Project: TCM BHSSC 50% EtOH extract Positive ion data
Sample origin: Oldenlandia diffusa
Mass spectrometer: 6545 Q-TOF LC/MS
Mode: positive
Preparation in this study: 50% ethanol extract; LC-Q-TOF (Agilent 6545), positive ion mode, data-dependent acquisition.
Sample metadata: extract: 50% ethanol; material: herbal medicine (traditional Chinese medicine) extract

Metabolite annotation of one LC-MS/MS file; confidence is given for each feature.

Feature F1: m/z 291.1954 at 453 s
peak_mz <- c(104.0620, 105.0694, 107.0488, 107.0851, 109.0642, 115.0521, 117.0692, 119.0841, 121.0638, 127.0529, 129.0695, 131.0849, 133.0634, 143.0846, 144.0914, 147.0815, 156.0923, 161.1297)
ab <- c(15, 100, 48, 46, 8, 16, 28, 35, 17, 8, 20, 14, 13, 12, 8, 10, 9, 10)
label <- c("C8H8+•", "C8H9+", "C7H7O+", "C8H11+", "C7H9O+", NA, "C9H9+", NA, "C8H9O+", "C10H7+", "C10H9+", "C10H11+", "C9H9O+", "C11H11+", NA, NA, NA, NA)
Annotation: The ion is C18H27O3+.
Ranked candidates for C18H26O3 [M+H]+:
- 0.13 CCC=CC=C1C(=O)C=CC1CCCCCCCC(=O)O
- 0.87 none of these

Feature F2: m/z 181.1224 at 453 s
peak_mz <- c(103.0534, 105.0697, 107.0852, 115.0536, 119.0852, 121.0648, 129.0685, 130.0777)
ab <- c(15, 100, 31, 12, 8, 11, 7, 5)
label <- c("C8H7+", "C8H9+", "C8H11+", "C9H7+", "C9H11+", "C8H9O+", "C10H9+", NA)
Annotation: C11H17O2+; most likely C11H16O2 as [M+H]+. No structure assigned.
Ranked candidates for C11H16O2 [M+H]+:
- 0.38 Dihydroactinidiolide, CC1(C)CCCC2(C)OC(=O)C=C12
- 0.62 none of these

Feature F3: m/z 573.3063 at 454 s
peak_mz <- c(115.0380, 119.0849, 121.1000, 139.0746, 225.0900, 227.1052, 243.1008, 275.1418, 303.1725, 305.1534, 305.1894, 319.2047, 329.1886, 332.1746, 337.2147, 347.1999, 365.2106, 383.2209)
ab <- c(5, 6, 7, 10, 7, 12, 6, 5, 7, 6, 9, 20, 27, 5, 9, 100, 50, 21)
label <- c("C5H7O3+", "C9H11+", NA, "C8H11O2+", "C15H13O2+", "C15H15O2+", "C15H15O3+", "C20H19O+", "C22H23O+", "C21H21O2+", "C22H25O+", "C23H27O+", NA, NA, "C23H29O2+", "C24H27O2+", "C24H29O3+", "C24H31O4+")
Annotation: C32H45O9+; most likely C32H44O9 as [M+H]+. No structure assigned.
Ranked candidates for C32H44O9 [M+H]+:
- 0.39 Ganoderic acid H, CC(=O)OC1C(=O)C2=C(C(=O)CC3C2(C)CCC(O)C3(C)C)C2(C)C(=O)CC(C(C)CC(=O)CC(C)C(=O)O)C12C
- 0.61 none of these

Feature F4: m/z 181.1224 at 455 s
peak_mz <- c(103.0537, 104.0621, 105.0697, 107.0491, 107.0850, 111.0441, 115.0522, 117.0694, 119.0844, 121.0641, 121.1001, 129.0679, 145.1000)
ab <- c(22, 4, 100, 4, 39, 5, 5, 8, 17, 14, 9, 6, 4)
label <- c("C8H7+", NA, "C8H9+", "C7H7O+", "C8H11+", "C6H7O2+", NA, "C9H9+", "C9H11+", "C8H9O+", NA, NA, "C11H13+")
Annotation: The ion is C11H17O2+.

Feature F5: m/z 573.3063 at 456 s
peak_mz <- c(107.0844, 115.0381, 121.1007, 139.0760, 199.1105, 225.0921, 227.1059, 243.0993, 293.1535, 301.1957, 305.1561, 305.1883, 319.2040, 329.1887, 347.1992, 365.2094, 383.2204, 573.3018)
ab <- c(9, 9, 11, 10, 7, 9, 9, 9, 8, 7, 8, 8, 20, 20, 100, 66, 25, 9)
label <- c("C8H11+", "C5H7O3+", NA, NA, "C14H15O+", NA, "C15H15O2+", "C15H15O3+", "C20H21O2+", "C23H25+", NA, "C22H25O+", "C23H27O+", NA, "C24H27O2+", "C24H29O3+", "C24H31O4+", "C32H45O9+ (precursor)")
Annotation: C32H45O9+; most likely C32H44O9 as [M+H]+. No structure assigned.
Ranked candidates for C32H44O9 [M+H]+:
- 0.39 Ganoderic acid H, CC(=O)OC1C(=O)C2=C(C(=O)CC3C2(C)CCC(O)C3(C)C)C2(C)C(=O)CC(C(C)CC(=O)CC(C)C(=O)O)C12C
- 0.61 none of these

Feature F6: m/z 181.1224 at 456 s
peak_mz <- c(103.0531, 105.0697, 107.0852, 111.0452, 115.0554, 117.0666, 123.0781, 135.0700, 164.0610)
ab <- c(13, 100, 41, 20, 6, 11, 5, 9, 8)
label <- c("C8H7+", "C8H9+", "C8H11+", NA, NA, NA, NA, NA, NA)
Annotation: The ion is C11H17O2+. Another ion of the same compound would help confirm this.

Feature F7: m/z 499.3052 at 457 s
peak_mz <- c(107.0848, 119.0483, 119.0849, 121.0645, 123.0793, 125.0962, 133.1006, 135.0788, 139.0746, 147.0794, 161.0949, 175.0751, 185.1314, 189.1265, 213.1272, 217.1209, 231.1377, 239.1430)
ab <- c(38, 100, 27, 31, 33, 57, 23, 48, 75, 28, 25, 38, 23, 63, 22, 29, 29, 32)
label <- c("C8H11+", "C8H7O+", "C9H11+", "C8H9O+", "C8H11O+", "C8H13O+", NA, NA, "C8H11O2+", "C10H11O+", "C11H13O+", "C11H11O2+", "C14H17+", "C13H17O+", "C15H17O+", "C14H17O2+", "C15H19O2+", "C17H19O+")
Annotation: The ion is C30H43O6+.

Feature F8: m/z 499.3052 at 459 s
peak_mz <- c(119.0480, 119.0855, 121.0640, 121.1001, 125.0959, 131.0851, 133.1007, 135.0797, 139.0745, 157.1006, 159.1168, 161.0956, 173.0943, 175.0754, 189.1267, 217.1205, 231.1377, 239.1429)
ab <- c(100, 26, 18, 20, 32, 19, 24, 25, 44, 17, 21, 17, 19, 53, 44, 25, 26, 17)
label <- c("C8H7O+", "C9H11+", "C8H9O+", NA, "C8H13O+", "C10H11+", NA, "C9H11O+", "C8H11O2+", "C12H13+", "C12H15+", "C11H13O+", NA, "C11H11O2+", "C13H17O+", "C14H17O2+", "C15H19O2+", "C17H19O+")
Annotation: The ion is C30H43O6+.

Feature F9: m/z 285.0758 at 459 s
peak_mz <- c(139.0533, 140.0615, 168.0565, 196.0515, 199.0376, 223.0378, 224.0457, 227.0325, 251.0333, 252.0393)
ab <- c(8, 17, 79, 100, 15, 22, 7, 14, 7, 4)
label <- c("C11H7+", "C11H8+•", "C12H8O+•", "C13H8O2+•", "C12H7O3+", NA, NA, "C13H7O4+", NA, NA)
Annotation: C16H13O5+; most likely C16H12O5 as [M+H]+. No structure assigned.

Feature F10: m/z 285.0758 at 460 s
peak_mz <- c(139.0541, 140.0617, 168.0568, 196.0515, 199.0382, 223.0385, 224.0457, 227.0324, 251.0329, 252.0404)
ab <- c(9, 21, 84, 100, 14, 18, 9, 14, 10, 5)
label <- c("C11H7+", "C11H8+•", "C12H8O+•", "C13H8O2+•", "C12H7O3+", NA, NA, "C13H7O4+", NA, NA)
Annotation: C16H13O5+; most likely C16H12O5 as [M+H]+. No structure assigned.

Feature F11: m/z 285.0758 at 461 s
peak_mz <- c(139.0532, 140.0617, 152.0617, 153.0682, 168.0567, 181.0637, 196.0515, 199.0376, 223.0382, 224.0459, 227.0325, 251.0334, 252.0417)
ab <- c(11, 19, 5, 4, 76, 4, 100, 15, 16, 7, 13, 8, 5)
label <- c("C11H7+", "C11H8+•", NA, NA, "C12H8O+•", "C13H9O+", "C13H8O2+•", "C12H7O3+", NA, NA, "C13H7O4+", NA, NA)
Annotation: C16H13O5+; most likely C16H12O5 as [M+H]+. No structure assigned.

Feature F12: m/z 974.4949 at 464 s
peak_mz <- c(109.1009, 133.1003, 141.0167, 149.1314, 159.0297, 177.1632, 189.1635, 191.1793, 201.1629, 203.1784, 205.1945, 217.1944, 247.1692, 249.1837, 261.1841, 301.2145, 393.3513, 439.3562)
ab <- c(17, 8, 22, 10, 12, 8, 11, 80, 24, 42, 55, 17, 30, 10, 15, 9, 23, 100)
label <- c("C8H13+", NA, NA, "C11H17+", NA, "C13H21+", "C14H21+", "C14H23+", "C15H21+", "C15H23+", "C15H25+", "C16H25+", "C16H23O2+", "C16H25O2+", "C17H25O2+", "C20H29O2+", "C29H45+", "C30H47O2+")
Annotation: Betavulgaroside III, CC1(C)CCC2(C(=O)OC3OC(CO)C(O)C(O)C3O)CCC3(C)C(=CCC4C5(C)CCC(OC6OC(C(=O)O)C(O)C(OC(OCC(=O)O)C(O)C(=O)O)C6O)C(C)(C)C5CCC43C)C2C1 or a close isomer (C47H72O20, [M+NH4]+). Likely class: Prenol lipids.
Ranked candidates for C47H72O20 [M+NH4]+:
- 0.20 Betavulgaroside III, CC1(C)CCC2(C(=O)OC3OC(CO)C(O)C(O)C3O)CCC3(C)C(=CCC4C5(C)CCC(OC6OC(C(=O)O)C(O)C(OC(OCC(=O)O)C(O)C(=O)O)C6O)C(C)(C)C5CCC43C)C2C1
- 0.80 none of these

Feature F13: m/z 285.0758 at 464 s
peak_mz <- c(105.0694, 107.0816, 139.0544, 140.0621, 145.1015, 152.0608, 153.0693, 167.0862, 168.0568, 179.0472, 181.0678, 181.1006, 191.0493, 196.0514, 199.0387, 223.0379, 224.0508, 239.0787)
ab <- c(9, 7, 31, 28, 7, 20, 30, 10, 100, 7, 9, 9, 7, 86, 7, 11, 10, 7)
label <- c("C8H9+", NA, "C11H7+", "C11H8+•", NA, "C12H8+•", "C12H9+", NA, "C12H8O+•", NA, NA, NA, NA, "C13H8O2+•", "C12H7O3+", NA, NA, NA)
Annotation: C16H13O5+; most likely C16H12O5 as [M+H]+. No structure assigned.

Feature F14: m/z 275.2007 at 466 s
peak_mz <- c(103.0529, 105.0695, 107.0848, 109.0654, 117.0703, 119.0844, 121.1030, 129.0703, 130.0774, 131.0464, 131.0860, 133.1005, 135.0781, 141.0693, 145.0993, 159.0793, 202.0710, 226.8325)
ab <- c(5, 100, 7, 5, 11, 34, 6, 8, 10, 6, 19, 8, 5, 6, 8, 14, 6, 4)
label <- c("C8H7+", "C8H9+", "C8H11+", NA, "C9H9+", "C9H11+", NA, "C10H9+", "C10H10+•", NA, "C10H11+", NA, NA, "C11H9+", NA, "C11H11O+", NA, NA)
Annotation: The ion is C18H27O2+.

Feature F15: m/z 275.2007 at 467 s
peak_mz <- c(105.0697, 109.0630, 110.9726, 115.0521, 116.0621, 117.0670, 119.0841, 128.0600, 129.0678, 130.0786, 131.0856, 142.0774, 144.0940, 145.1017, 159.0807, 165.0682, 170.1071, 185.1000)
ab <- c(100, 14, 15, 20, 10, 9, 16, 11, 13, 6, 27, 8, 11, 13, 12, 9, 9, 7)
label <- c("C8H9+", NA, NA, NA, NA, NA, "C9H11+", NA, NA, NA, "C10H11+", NA, NA, NA, "C11H11O+", NA, NA, NA)
Annotation: The ion is C18H27O2+. Another ion of the same compound would help confirm this.

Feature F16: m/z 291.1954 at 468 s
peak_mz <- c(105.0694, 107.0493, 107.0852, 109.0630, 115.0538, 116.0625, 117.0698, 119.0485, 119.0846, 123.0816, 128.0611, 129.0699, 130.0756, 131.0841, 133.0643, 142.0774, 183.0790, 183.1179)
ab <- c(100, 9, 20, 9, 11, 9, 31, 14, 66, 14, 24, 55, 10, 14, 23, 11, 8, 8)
label <- c("C8H9+", "C7H7O+", "C8H11+", NA, "C9H7+", NA, "C9H9+", "C8H7O+", "C9H11+", NA, "C10H8+•", "C10H9+", NA, NA, "C9H9O+", "C11H10+•", NA, NA)
Annotation: The ion is C18H27O3+.
Ranked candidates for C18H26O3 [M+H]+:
- 0.13 CCC=CC=C1C(=O)C=CC1CCCCCCCC(=O)O
- 0.87 none of these

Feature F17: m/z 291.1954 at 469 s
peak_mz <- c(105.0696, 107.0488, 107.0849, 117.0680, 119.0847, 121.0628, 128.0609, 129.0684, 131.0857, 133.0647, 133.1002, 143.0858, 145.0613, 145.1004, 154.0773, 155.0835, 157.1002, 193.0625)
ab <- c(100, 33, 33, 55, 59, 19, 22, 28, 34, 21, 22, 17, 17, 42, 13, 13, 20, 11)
label <- c("C8H9+", "C7H7O+", "C8H11+", NA, "C9H11+", NA, "C10H8+•", NA, "C10H11+", "C9H9O+", NA, "C11H11+", NA, "C11H13+", "C12H10+•", NA, "C12H13+", NA)
Annotation: The ion is C18H27O3+.
Ranked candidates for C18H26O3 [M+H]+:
- 0.13 CCC=CC=C1C(=O)C=CC1CCCCCCCC(=O)O
- 0.87 none of these

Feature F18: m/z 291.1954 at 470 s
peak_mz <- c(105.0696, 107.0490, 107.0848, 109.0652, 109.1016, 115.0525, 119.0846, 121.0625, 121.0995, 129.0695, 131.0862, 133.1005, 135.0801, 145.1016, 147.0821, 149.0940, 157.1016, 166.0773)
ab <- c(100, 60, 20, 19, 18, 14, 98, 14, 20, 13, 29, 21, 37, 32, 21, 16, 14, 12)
label <- c("C8H9+", "C7H7O+", "C8H11+", "C7H9O+", "C8H13+", NA, "C9H11+", NA, NA, "C10H9+", NA, NA, "C9H11O+", "C11H13+", NA, NA, NA, NA)
Annotation: The ion is C18H27O3+.
Ranked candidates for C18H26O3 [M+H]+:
- 0.13 CCC=CC=C1C(=O)C=CC1CCCCCCCC(=O)O
- 0.87 none of these

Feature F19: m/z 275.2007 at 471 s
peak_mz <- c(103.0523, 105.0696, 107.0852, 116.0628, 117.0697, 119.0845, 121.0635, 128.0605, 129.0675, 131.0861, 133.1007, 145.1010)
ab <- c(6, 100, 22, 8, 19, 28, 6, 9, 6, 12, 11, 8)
label <- c(NA, "C8H9+", "C8H11+", NA, "C9H9+", "C9H11+", "C8H9O+", NA, NA, NA, NA, "C11H13+")
Annotation: The ion is C18H27O2+.

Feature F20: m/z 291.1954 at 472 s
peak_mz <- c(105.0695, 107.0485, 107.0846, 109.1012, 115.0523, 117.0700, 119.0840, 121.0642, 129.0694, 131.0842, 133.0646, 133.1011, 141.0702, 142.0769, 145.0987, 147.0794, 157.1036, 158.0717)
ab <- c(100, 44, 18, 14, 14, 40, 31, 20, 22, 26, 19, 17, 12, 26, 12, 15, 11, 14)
label <- c("C8H9+", "C7H7O+", "C8H11+", "C8H13+", NA, "C9H9+", NA, "C8H9O+", "C10H9+", "C10H11+", "C9H9O+", NA, "C11H9+", "C11H10+•", NA, "C10H11O+", NA, "C11H10O+•")
Annotation: The ion is C18H27O3+.
Ranked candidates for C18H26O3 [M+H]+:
- 0.13 CCC=CC=C1C(=O)C=CC1CCCCCCCC(=O)O
- 0.87 none of these

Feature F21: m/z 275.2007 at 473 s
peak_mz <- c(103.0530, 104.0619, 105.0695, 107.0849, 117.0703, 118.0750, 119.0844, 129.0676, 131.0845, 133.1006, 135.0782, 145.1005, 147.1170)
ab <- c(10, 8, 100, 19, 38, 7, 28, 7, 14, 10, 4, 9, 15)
label <- c("C8H7+", NA, "C8H9+", "C8H11+", "C9H9+", NA, "C9H11+", NA, "C10H11+", NA, NA, "C11H13+", "C11H15+")
Annotation: The ion is C18H27O2+.

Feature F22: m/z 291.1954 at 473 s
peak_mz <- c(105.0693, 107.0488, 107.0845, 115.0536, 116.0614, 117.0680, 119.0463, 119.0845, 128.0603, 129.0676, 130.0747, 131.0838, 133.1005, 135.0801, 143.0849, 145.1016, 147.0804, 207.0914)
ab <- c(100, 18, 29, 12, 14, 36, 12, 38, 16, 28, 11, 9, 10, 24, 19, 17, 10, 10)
label <- c("C8H9+", "C7H7O+", "C8H11+", "C9H7+", "C9H8+•", NA, NA, "C9H11+", NA, NA, NA, NA, NA, "C9H11O+", "C11H11+", "C11H13+", "C10H11O+", NA)
Annotation: The ion is C18H27O3+.
Ranked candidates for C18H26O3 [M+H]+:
- 0.13 CCC=CC=C1C(=O)C=CC1CCCCCCCC(=O)O
- 0.87 none of these

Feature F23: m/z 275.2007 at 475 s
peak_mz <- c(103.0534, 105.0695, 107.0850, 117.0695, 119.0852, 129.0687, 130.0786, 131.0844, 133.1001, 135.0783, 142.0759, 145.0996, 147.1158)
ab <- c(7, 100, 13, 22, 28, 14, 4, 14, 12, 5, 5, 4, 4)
label <- c("C8H7+", "C8H9+", "C8H11+", "C9H9+", "C9H11+", "C10H9+", NA, "C10H11+", NA, NA, NA, NA, "C11H15+")
Annotation: The ion is C18H27O2+.

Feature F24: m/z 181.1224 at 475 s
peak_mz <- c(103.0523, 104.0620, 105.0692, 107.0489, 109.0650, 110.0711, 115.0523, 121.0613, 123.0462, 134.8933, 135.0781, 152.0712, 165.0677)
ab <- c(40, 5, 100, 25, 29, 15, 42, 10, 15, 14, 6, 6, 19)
label <- c(NA, NA, "C8H9+", "C7H7O+", "C7H9O+", NA, NA, NA, NA, NA, NA, NA, NA)
Annotation: C11H17O2+; most likely C11H16O2 as [M+H]+. No structure assigned.
Ranked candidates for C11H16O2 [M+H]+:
- 0.17 1-(2,6-dimethylphenoxy)propan-2-ol, Cc1cccc(C)c1OCC(C)O
- 0.83 none of these

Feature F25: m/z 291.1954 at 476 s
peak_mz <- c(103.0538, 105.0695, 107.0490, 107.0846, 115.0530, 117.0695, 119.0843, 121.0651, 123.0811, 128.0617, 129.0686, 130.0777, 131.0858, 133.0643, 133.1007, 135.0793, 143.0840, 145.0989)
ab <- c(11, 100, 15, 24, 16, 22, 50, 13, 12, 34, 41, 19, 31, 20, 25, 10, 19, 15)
label <- c("C8H7+", "C8H9+", "C7H7O+", "C8H11+", "C9H7+", "C9H9+", "C9H11+", "C8H9O+", NA, "C10H8+•", "C10H9+", "C10H10+•", "C10H11+", "C9H9O+", NA, "C9H11O+", NA, NA)
Annotation: The ion is C18H27O3+.
Ranked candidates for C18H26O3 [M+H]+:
- 0.13 CCC=CC=C1C(=O)C=CC1CCCCCCCC(=O)O
- 0.87 none of these

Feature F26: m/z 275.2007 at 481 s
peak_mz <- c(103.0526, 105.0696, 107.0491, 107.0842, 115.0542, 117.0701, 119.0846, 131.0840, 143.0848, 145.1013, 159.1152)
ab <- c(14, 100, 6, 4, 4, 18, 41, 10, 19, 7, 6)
label <- c(NA, "C8H9+", "C7H7O+", "C8H11+", "C9H7+", "C9H9+", "C9H11+", NA, "C11H11+", "C11H13+", NA)
Annotation: The ion is C18H27O2+.

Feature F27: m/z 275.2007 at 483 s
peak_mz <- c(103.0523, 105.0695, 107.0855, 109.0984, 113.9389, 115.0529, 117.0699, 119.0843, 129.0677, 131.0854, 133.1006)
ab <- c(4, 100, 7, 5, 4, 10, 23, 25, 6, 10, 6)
label <- c(NA, "C8H9+", "C8H11+", NA, NA, "C9H7+", "C9H9+", "C9H11+", NA, "C10H11+", NA)
Annotation: The ion is C18H27O2+.

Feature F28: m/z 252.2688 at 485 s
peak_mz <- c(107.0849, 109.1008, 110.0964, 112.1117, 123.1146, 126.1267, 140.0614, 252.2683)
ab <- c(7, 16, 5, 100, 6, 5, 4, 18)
label <- c("C8H11+", "C8H13+", "C7H12N+", "C7H14N+", NA, "C8H16N+", NA, "C17H34N+ (precursor)")
Annotation: The ion is C17H34N+.

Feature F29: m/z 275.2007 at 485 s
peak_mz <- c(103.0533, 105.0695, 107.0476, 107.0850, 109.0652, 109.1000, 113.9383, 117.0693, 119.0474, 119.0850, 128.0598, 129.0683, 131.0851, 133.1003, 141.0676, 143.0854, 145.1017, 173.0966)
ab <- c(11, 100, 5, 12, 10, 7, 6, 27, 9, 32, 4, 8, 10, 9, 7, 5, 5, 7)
label <- c("C8H7+", "C8H9+", NA, "C8H11+", "C7H9O+", "C8H13+", NA, "C9H9+", NA, "C9H11+", NA, NA, "C10H11+", NA, NA, "C11H11+", NA, NA)
Annotation: The ion is C18H27O2+.
